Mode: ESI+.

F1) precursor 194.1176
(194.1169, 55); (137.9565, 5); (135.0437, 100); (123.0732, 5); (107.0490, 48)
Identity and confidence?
The ion is C11H16NO2+. RT 427 s.
Peak assignments: 194.1169: C11H16NO2+ (precursor) | 135.0437: C8H7O2+ | 107.0490: C7H7O+

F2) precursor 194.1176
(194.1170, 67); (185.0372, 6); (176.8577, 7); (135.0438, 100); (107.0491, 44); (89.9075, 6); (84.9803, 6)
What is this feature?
The ion is C11H16NO2+. RT 432 s.
Peak assignments: 194.1170: C11H16NO2+ (precursor) | 135.0438: C8H7O2+ | 107.0491: C7H7O+

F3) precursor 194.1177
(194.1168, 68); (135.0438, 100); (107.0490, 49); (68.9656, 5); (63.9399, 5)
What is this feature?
The ion is C11H16NO2+. RT 438 s.
Peak assignments: 194.1168: C11H16NO2+ (precursor) | 135.0438: C8H7O2+ | 107.0490: C7H7O+

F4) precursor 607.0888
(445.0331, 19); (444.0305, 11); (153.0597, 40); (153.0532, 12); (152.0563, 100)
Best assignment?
Unassigned. RT 439 s.

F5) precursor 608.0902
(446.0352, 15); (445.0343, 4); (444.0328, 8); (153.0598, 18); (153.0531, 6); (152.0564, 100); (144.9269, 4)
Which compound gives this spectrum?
Not annotated. RT 441 s.

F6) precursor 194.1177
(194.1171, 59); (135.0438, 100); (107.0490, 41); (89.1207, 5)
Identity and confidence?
The ion is C11H16NO2+. RT 443 s.
Peak assignments: 194.1171: C11H16NO2+ (precursor) | 135.0438: C8H7O2+ | 107.0490: C7H7O+

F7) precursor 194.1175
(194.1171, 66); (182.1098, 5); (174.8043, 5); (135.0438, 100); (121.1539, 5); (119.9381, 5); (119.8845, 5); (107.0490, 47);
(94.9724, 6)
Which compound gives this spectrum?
The ion is C11H16NO2+. RT 448 s.
Peak assignments: 194.1171: C11H16NO2+ (precursor) | 135.0438: C8H7O2+ | 107.0490: C7H7O+

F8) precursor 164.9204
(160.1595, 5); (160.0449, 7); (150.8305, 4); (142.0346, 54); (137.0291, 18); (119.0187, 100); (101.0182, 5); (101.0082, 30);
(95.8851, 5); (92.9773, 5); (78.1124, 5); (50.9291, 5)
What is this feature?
Unknown. RT 449 s.

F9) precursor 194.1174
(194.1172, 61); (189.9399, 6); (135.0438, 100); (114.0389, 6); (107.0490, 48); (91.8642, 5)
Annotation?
The ion is C11H16NO2+. RT 453 s.
Peak assignments: 194.1172: C11H16NO2+ (precursor) | 135.0438: C8H7O2+ | 107.0490: C7H7O+

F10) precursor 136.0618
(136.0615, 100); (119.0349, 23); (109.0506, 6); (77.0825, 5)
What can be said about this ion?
The ion is C5H6N5+. RT 457 s.
Peak assignments: 136.0615: C5H6N5+ (precursor) | 119.0349: C5H3N4+ | 109.0506: C4H5N4+

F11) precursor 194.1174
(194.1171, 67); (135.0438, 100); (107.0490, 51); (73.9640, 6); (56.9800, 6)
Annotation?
The ion is C11H16NO2+. RT 458 s.
Peak assignments: 194.1171: C11H16NO2+ (precursor) | 135.0438: C8H7O2+ | 107.0490: C7H7O+

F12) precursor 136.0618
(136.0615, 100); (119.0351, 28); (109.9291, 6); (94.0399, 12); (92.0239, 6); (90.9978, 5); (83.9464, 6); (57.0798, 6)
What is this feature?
The ion is C5H6N5+. RT 462 s.
Peak assignments: 136.0615: C5H6N5+ (precursor) | 119.0351: C5H3N4+ | 94.0399: C4H4N3+ | 92.0239: C4H2N3+

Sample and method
MS platform: Thermo Fusion
Method: positive ion mode
Run type: standard
Material: metabolite standards
Data set: THSTI Mass Spectral Library for Metabolomics
